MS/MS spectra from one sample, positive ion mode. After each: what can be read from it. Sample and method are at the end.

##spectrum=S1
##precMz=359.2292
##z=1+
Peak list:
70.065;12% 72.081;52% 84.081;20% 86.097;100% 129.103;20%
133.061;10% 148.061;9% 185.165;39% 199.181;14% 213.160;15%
Likely formula C16H30N4O5 ([M+H]+, ion C16H31N4O5+). Likely class: Polypeptides. Eluted at 0.9 min.
Peak assignments: 70.065 = C4H8N+; 72.081 = C4H10N+; 84.081 = C5H10N+; 86.097 = C5H12N+; 129.103 = C6H13N2O+; 133.061 = C4H9N2O3+; 148.061 = C5H10NO4+; 185.165 = C10H21N2O+; 199.181 = C11H23N2O+; 213.160 = C11H21N2O2+

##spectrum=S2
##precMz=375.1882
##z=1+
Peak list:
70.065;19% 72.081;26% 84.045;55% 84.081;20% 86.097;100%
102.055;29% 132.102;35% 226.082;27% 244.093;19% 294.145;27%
Likely formula C15H26N4O7 ([M+H]+, ion C15H27N4O7+). Eluted at 0.9 min.
Peak assignments: 70.065 = C4H8N+; 72.081 = C4H10N+; 84.045 = C4H6NO+; 84.081 = C5H10N+; 86.097 = C5H12N+; 102.055 = C4H8NO2+; 132.102 = C6H14NO2+; 226.082 = C9H12N3O4+; 244.093 = C9H14N3O5+; 294.145 = C14H20N3O4+ (loss of CH7NO3)
Structure candidates for C15H26N4O7 [M+H]+, most likely first: Asn-Glu-Ile, CCC(C)C(NC(=O)C(CCC(=O)O)NC(=O)C(N)CC(N)=O)C(=O)O (0.09); Asn-Glu-Leu, CC(C)CC(NC(=O)C(CCC(=O)O)NC(=O)C(N)CC(N)=O)C(=O)O (0.06); not listed (0.85)

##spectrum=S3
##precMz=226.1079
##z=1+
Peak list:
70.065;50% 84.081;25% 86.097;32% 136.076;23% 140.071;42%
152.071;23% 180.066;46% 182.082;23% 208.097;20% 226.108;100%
Ion formula C11H16NO4+; adduct and structure open. Eluted at 0.9 min.
Peak assignments: 70.065 = C4H8N+; 84.081 = C5H10N+; 86.097 = C5H12N+; 136.076 = C8H10NO+ (loss of C3H6O3); 140.071 = C7H10NO2+ (loss of C4H6O2); 152.071 = C8H10NO2+ (loss of C3H6O2); 180.066 = C9H10NO3+ (loss of C2H6O); 182.082 = C9H12NO3+ (loss of C2H4O); 208.097 = C11H14NO3+ (loss of H2O); 226.108 = precursor

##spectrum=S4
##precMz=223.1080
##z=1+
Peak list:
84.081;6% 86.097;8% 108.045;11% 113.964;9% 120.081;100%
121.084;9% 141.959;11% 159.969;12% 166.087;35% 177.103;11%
Tentative: Glycyl-L-phenylalanine (C11H14N2O3, [M+H]+), NCC(=O)NC(Cc1ccccc1)C(=O)O, or a close isomer. Class: Organic acids and derivatives > Carboxylic acids and derivatives. Eluted at 0.9 min.
Peak assignments: 84.081 = C5H10N+; 86.097 = C5H12N+; 108.045 = C6H6NO+; 120.081 = C8H10N+; 166.087 = C9H12NO2+ (loss of C2H3NO); 177.103 = C10H13N2O+ (loss of CH2O2)

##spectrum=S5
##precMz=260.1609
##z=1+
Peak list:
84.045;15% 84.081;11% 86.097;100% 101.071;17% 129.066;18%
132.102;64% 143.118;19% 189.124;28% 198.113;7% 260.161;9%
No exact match. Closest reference: Gly-Ile, CCC(C)C(NC(=O)CN)C(=O)O ([M+H]+ 189.1234), shifted by +71.0371 (+C3H5NO). So [M+H]+ of C11H21N3O4. Reads as an alanine-size residue added. The scaffold is a hypothesis. Eluted at 1.0 min.
Peak assignments: 84.045 = C4H6NO+; 84.081 = C5H10N+; 86.097 = C5H12N+; 132.102 = C6H14NO2+; 143.118 = C7H15N2O+; 189.124 = C8H17N2O3+ (loss of C3H5NO); 260.161 = precursor

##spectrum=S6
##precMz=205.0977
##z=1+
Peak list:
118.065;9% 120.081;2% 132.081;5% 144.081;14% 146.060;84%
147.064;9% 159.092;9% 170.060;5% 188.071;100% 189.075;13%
C11H12N2O2, seen as [M+H]+. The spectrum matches Tryptophan, NC(Cc1c[nH]c2ccccc12)C(=O)O (MSI level 2). Alternative with the same formula: O=C(O)CNCc1c[nH]c2ccccc12. Class: Organoheterocyclic compounds > Indoles and derivatives. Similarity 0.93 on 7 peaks. Eluted at 1.0 min.
Peak assignments: 118.065 = C8H8N+ (loss of C3H5NO2); 132.081 = C9H10N+ (loss of C2H3NO2); 144.081 = C10H10N+ (loss of CH3NO2); 146.060 = C9H8NO+ (loss of C2H5NO); 159.092 = C10H11N2+ (loss of CH2O2); 170.060 = C11H8NO+ (loss of H2O + NH3); 188.071 = C11H10NO2+ (loss of NH3)

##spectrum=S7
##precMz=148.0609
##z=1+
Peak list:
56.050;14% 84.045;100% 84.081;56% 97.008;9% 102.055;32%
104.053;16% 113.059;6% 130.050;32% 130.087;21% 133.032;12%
C5H9NO4, seen as [M+H]+; assigned to glutamic acid, NC(CCC(=O)O)C(=O)O. Likely class: Carboxylic acids and derivatives. Eluted at 1.1 min.
Peak assignments: 56.050 = C3H6N+ (loss of C2H4O4); 84.045 = C4H6NO+ (loss of CH2O2 + H2O); 102.055 = C4H8NO2+ (loss of CH2O2); 130.050 = C5H8NO3+ (loss of H2O)
Structure candidates for C5H9NO4 [M+H]+, most likely first: glutamic acid, NC(CCC(=O)O)C(=O)O (0.97); not listed (0.03)

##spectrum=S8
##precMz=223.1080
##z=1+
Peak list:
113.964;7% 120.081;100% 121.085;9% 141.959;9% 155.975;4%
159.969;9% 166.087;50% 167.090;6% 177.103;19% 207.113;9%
Tentative: Glycyl-L-phenylalanine (C11H14N2O3, [M+H]+), NCC(=O)NC(Cc1ccccc1)C(=O)O, or a close isomer. Belongs to Organic acids and derivatives / Carboxylic acids and derivatives. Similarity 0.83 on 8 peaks. Eluted at 1.1 min.
Peak assignments: 120.081 = C8H10N+; 166.087 = C9H12NO2+ (loss of C2H3NO); 177.103 = C10H13N2O+ (loss of CH2O2)

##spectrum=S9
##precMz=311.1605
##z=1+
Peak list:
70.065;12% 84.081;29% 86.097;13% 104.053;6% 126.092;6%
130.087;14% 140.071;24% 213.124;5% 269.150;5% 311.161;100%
Best ion formula, uncertain: C15H23N2O5+. Eluted at 1.1 min.
Peak assignments: 70.065 = C4H8N+; 84.081 = C5H10N+; 86.097 = C5H12N+; 126.092 = C7H12NO+; 130.087 = C6H12NO2+; 140.071 = C7H10NO2+; 213.124 = C10H17N2O3+ (loss of C5H6O2); 269.150 = C13H21N2O4+ (loss of C2H2O); 311.161 = precursor

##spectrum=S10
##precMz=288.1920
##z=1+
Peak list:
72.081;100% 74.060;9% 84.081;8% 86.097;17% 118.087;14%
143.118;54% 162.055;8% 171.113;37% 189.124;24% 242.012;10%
Likely formula C13H25N3O4 ([M+H]+, ion C13H26N3O4+). Eluted at 1.1 min.
Peak assignments: 72.081 = C4H10N+; 74.060 = C3H8NO+; 84.081 = C5H10N+; 86.097 = C5H12N+; 118.087 = C5H12NO2+; 143.118 = C7H15N2O+; 171.113 = C8H15N2O2+; 189.124 = C8H17N2O3+ (loss of C5H9NO)
Structure candidates for C13H25N3O4 [M+H]+, most likely first: Ala-Val-Val, CC(N)C(=O)NC(C(=O)NC(C(=O)O)C(C)C)C(C)C (0.35); Val-Ala-Val, CC(NC(=O)C(N)C(C)C)C(=O)NC(C(=O)O)C(C)C (0.04); not listed (0.61)

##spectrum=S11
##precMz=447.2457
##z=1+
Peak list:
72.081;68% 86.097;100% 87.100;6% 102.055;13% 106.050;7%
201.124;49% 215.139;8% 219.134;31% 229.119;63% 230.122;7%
Likely formula C19H34N4O8 ([M+H]+, ion C19H35N4O8+). Likely class: Polypeptides. Eluted at 1.3 min.
Peak assignments: 72.081 = C4H10N+; 86.097 = C5H12N+; 102.055 = C4H8NO2+; 106.050 = C3H8NO3+; 201.124 = C9H17N2O3+; 215.139 = C10H19N2O3+; 219.134 = C9H19N2O4+; 229.119 = C10H17N2O4+
Structure candidates for C19H34N4O8 [M+H]+, most likely first: CCC(C)C(NC(=O)C(CCC(=O)O)NC(=O)C(N)C(C)C)C(=O)NC(CO)C(=O)O (in silico) (0.16); not listed (0.84)

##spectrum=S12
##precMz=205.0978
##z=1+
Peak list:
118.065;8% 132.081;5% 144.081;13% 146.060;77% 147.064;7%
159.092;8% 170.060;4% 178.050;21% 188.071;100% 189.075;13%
Neutral formula C11H12N2O2 ([M+H]+); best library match Tryptophan, SMILES O=C(O)C(N)Cc1c[nH]c2ccccc12. Alternative with the same formula: O=C(O)CNCc1c[nH]c2ccccc12. (Organoheterocyclic compounds > Indoles and derivatives). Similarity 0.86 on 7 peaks. Eluted at 1.3 min.
Peak assignments: 118.065 = C8H8N+ (loss of C3H5NO2); 132.081 = C9H10N+ (loss of C2H3NO2); 144.081 = C10H10N+ (loss of CH3NO2); 146.060 = C9H8NO+ (loss of C2H5NO); 159.092 = C10H11N2+ (loss of CH2O2); 170.060 = C11H8NO+ (loss of H2O + NH3); 188.071 = C11H10NO2+ (loss of NH3)

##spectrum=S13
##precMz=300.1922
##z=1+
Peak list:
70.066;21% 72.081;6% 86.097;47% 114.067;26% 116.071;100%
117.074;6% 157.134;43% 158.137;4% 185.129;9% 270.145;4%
Likely formula C14H25N3O4 ([M+H]+, ion C14H26N3O4+). Likely class: Carboxylic acids and derivatives. Eluted at 1.4 min.
Peak assignments: 70.066 = C4H8N+; 72.081 = C4H10N+; 86.097 = C5H12N+; 114.067 = C4H8N3O+; 116.071 = C5H10NO2+; 157.134 = C8H17N2O+; 185.129 = C9H17N2O2+; 270.145 = C12H20N3O4+ (loss of C2H6)
Structure candidates for C14H25N3O4 [M+H]+, most likely first: Ala-Ile-Pro, CCC(C)C(NC(=O)C(C)N)C(=O)N1CCCC1C(=O)O (0.34); Ala-Leu-Pro, CC(C)CC(NC(=O)C(C)N)C(=O)N1CCCC1C(=O)O (0.09); Leu-Ala-Pro, CC(C)CC(N)C(=O)NC(C)C(=O)N1CCCC1C(=O)O (0.04); not listed (0.53)

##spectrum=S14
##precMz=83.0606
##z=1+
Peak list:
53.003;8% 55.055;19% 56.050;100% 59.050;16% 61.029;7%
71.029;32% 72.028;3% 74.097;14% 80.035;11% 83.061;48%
Likely formula C4H6N2 ([M+H]+, ion C4H7N2+). Eluted at 1.5 min.
Peak assignments: 56.050 = C3H6N+ (loss of HCN); 83.061 = precursor
Structure candidates for C4H6N2 [M+H]+, most likely first: Fomepizole, Cc1cn[nH]c1 (0.32); 4-methylimidazole, Cc1cnc[nH]1 (0.06); not listed (0.62)

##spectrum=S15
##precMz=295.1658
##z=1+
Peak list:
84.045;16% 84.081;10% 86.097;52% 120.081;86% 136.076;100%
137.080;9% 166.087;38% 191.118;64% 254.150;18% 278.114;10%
C15H22N2O4, [M+H]+: H-Tyr-Leu-OH or an isomer (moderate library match). CC(C)CC(NC(=O)C(N)Cc1ccc(O)cc1)C(=O)O. Belongs to Organic acids and derivatives / Carboxylic acids and derivatives. Eluted at 1.5 min.
Peak assignments: 84.045 = C4H6NO+; 84.081 = C5H10N+; 86.097 = C5H12N+; 120.081 = C8H10N+; 136.076 = C8H10NO+; 166.087 = C9H12NO2+

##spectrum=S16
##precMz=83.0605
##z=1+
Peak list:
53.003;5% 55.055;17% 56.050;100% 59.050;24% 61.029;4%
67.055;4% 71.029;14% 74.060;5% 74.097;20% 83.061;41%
Likely formula C4H6N2 ([M+H]+, ion C4H7N2+). Eluted at 1.7 min.
Peak assignments: 56.050 = C3H6N+ (loss of HCN); 83.061 = precursor
Structure candidates for C4H6N2 [M+H]+, most likely first: Fomepizole, Cc1cn[nH]c1 (0.32); 4-methylimidazole, Cc1cnc[nH]1 (0.06); not listed (0.62)

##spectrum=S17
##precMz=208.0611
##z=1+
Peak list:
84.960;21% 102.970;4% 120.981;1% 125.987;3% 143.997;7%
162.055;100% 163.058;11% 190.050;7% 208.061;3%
Likely formula C10H9NO4 ([M+H]+, ion C10H10NO4+). Eluted at 1.7 min.
Peak assignments: 162.055 = C9H8NO2+ (loss of CH2O2); 190.050 = C10H8NO3+ (loss of H2O); 208.061 = precursor

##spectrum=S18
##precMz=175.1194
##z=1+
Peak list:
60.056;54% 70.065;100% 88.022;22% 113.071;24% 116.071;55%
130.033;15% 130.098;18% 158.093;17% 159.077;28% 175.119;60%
Formula C6H14N4O2, ion [M+H]+. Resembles Arginine (N=C(N)NCCCC(N)C(=O)O) but not peak for peak; possibly an isomer. Compound class: Carboxylic acids and derivatives. Eluted at 1.8 min.
Peak assignments: 70.065 = C4H8N+; 113.071 = C5H9N2O+ (loss of CH6N2O); 116.071 = C5H10NO2+ (loss of CH5N3); 130.098 = C5H12N3O+ (loss of CH3NO); 158.093 = C6H12N3O2+ (loss of NH3); 175.119 = precursor

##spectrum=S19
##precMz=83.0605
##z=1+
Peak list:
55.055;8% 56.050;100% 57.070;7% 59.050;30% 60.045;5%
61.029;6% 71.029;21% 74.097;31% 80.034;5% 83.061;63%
Likely formula C4H6N2 ([M+H]+, ion C4H7N2+). Eluted at 2.2 min.
Peak assignments: 56.050 = C3H6N+ (loss of HCN); 83.061 = precursor
Structure candidates for C4H6N2 [M+H]+, most likely first: Fomepizole, Cc1cn[nH]c1 (0.31); 4-methylimidazole, Cc1cnc[nH]1 (0.06); not listed (0.63)

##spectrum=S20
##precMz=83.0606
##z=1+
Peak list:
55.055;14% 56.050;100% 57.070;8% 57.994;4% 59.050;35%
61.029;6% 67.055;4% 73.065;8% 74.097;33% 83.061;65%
Ion formula C4H7N2+; adduct and structure open. Likely class: Azoles. Possibly formed in the source. Eluted at 2.4 min.
Peak assignments: 56.050 = C3H6N+ (loss of HCN); 83.061 = precursor

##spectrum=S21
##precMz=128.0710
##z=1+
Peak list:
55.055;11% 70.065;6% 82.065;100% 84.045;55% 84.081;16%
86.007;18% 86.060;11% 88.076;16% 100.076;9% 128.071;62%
Ion formula C6H10NO2+; adduct and structure open. Likely class: Carboxylic acids and derivatives. Eluted at 2.7 min.
Peak assignments: 55.055 = C4H7+ (loss of C2H3NO2); 70.065 = C4H8N+ (loss of C2H2O2); 82.065 = C5H8N+ (loss of CH2O2); 84.045 = C4H6NO+ (loss of C2H4O); 84.081 = C5H10N+ (loss of CO2); 86.060 = C4H8NO+ (loss of C2H2O); 100.076 = C5H10NO+ (loss of CO); 128.071 = precursor
Structure candidates for C6H11NO3 [M+H-H2O]+, most likely first: Allysine, NC(CCCC=O)C(=O)O (0.07); 5-oxo-norleucine, CC(=O)CCC(N)C(=O)O (0.04); 4-amino-5-oxohexanoic acid, CC(=O)C(N)CCC(=O)O (0.04); not listed (0.85)

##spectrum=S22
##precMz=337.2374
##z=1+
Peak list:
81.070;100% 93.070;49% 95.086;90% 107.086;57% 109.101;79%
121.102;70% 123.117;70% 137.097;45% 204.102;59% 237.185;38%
Ion formula C20H33O4+; adduct and structure open. Eluted at 3.1 min.
Peak assignments: 81.070 = C6H9+; 93.070 = C7H9+; 95.086 = C7H11+; 107.086 = C8H11+; 109.101 = C8H13+; 121.102 = C9H13+; 123.117 = C9H15+; 137.097 = C9H13O+; 237.185 = C15H25O2+

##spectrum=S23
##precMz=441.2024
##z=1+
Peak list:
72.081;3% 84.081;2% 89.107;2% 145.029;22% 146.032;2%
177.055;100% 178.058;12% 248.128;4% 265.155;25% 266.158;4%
Neutral formula C24H28N2O6 ([M+H]+); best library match Diferuloyl putrescine, SMILES COc1cc(C=CC(=O)NCCCCNC(=O)C=Cc2ccc(O)c(OC)c2)ccc1O. Belongs to Benzenoids / Phenols. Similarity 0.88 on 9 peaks. Eluted at 3.2 min.
Peak assignments: 145.029 = C9H5O2+; 177.055 = C10H9O3+ feruloyl acylium; 248.128 = C14H18NO3+ (*CCCCNC(=O)C=Cc1ccc(O)c(OC)c1); 265.155 = C14H21N2O3+ (*NCCCCNC(=O)C=Cc1ccc(O)c(OC)c1)

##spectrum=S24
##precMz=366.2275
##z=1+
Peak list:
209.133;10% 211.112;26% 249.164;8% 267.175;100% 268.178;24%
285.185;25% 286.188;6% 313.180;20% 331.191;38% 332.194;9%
Likely formula C20H28O5 ([M+NH4]+, ion C20H32NO5+). Likely class: Prenol lipids. Eluted at 3.2 min.
Peak assignments: 249.164 = C19H21+; 267.175 = C19H23O+ (loss of CH9NO4); 285.185 = C19H25O2+ (loss of CH7NO3); 313.180 = C20H25O3+ (loss of 2 H2O + NH3); 331.191 = C20H27O4+ (loss of H2O + NH3)

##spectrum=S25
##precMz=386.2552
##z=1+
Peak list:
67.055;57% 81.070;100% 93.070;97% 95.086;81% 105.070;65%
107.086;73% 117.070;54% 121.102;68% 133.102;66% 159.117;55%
Ion formula C20H36NO6+; adduct and structure open. Eluted at 3.6 min.
Peak assignments: 67.055 = C5H7+; 81.070 = C6H9+; 93.070 = C7H9+; 95.086 = C7H11+; 105.070 = C8H9+; 107.086 = C8H11+; 117.070 = C9H9+; 121.102 = C9H13+; 133.102 = C10H13+; 159.117 = C12H15+

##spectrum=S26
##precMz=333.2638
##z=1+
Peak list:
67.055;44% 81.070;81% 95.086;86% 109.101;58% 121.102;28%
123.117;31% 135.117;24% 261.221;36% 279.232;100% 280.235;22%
Likely formula C18H36O5 ([M+H]+, ion C18H37O5+). Likely class: Fatty Acyls. Eluted at 3.7 min.
Peak assignments: 67.055 = C5H7+; 81.070 = C6H9+; 95.086 = C7H11+; 109.101 = C8H13+; 121.102 = C9H13+; 123.117 = C9H15+; 135.117 = C10H15+; 261.221 = C18H29O+ (loss of H8O4); 279.232 = C18H31O2+ (loss of 3 H2O)
Structure candidates for C18H36O5 [M+H]+, most likely first: CCCCCC(O)C(O)CC(O)CCCCCCCCC(=O)O (in silico) (0.05); 9,10,13-trihydroxystearic acid, CCCCCC(O)CCC(O)C(O)CCCCCCCC(=O)O (0.04); 9,12,13-trihydroxyoctadecanoic acid, CCCCCC(O)C(O)CCC(O)CCCCCCCC(=O)O (in silico) (0.03); not listed (0.88)

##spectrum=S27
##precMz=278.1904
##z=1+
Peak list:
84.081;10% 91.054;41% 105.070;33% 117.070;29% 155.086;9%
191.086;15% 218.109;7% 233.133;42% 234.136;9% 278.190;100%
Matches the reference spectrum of Amitriptyline. Formula C20H23N, ion [M+H]+, structure CN(C)CCC=C1c2ccccc2CCc2ccccc21. Belongs to Benzenoids / Dibenzocycloheptenes. Eluted at 3.7 min.
Peak assignments: 84.081 = C5H10N+; 91.054 = C7H7+ benzyl/tropylium; 105.070 = C8H9+; 117.070 = C9H9+; 155.086 = C12H11+; 191.086 = C15H11+ (loss of C5H13N); 218.109 = C17H14+•; 233.133 = C18H17+ (loss of C2H7N); 278.190 = precursor

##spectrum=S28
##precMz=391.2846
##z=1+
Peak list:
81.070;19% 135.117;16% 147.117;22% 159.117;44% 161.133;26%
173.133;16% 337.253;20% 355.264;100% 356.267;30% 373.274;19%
cholic acid, CC(CCC(=O)O)C1CCC2C3C(O)CC4CC(O)CCC4(C)C3CC(O)C12C or a close isomer (C24H40O5, [M+H-H2O]+). Likely class: Steroids and steroid derivatives. Eluted at 3.8 min.
Peak assignments: 81.070 = C6H9+; 135.117 = C10H15+; 147.117 = C11H15+; 159.117 = C12H15+; 161.133 = C12H17+; 173.133 = C13H17+; 337.253 = C24H33O+ (loss of 3 H2O); 355.264 = C24H35O2+ (loss of 2 H2O); 373.274 = C24H37O3+ (loss of H2O)
Structure candidates, most likely first: 3alpha,12alpha-Dihydroxy-5beta-chol-8-en-24-oic Acid, CC(CCC(=O)O)C1CCC2C3=C(CC(O)C21C)C1(C)CCC(O)CC1CC3 as [M+H]+ (0.16); cholic acid, CC(CCC(=O)O)C1CCC2C3C(O)CC4CC(O)CCC4(C)C3CC(O)C12C as [M+H-H2O]+ (0.10); avicholic acid, CC(CCC(=O)O)C1C(O)CC2C3C(O)CC4CC(O)CCC4(C)C3CCC21C as [M+H-H2O]+ (0.03); not listed (0.71)

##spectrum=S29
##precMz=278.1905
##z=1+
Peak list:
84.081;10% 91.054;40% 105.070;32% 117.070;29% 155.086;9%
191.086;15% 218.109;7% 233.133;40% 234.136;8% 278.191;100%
Level 2: Amitriptyline | C20H23N | [M+H]+ | CN(C)CCC=C1c2ccccc2CCc2ccccc21 A positional isomer or stereoisomer could give the same spectrum. Belongs to Dibenzocycloheptenes. Eluted at 3.9 min.
Peak assignments: 84.081 = C5H10N+; 91.054 = C7H7+ benzyl/tropylium; 105.070 = C8H9+; 117.070 = C9H9+; 155.086 = C12H11+; 191.086 = C15H11+ (loss of C5H13N); 218.109 = C17H14+•; 233.133 = C18H17+ (loss of C2H7N); 278.191 = precursor

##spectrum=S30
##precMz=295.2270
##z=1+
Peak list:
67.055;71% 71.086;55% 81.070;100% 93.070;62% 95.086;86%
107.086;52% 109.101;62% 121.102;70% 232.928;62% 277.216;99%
Ion formula C18H31O3+; adduct and structure open. Eluted at 4.0 min.
Peak assignments: 67.055 = C5H7+; 71.086 = C5H11+; 81.070 = C6H9+; 93.070 = C7H9+; 95.086 = C7H11+; 107.086 = C8H11+; 109.101 = C8H13+; 121.102 = C9H13+; 277.216 = C18H29O2+ (loss of H2O)

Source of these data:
Source: Mus musculus
Instrument: Q-Exactive
Study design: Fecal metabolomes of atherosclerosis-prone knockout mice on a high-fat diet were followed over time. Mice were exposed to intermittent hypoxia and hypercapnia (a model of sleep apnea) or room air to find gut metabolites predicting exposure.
Run details: material: feces
Study: assorted dataset
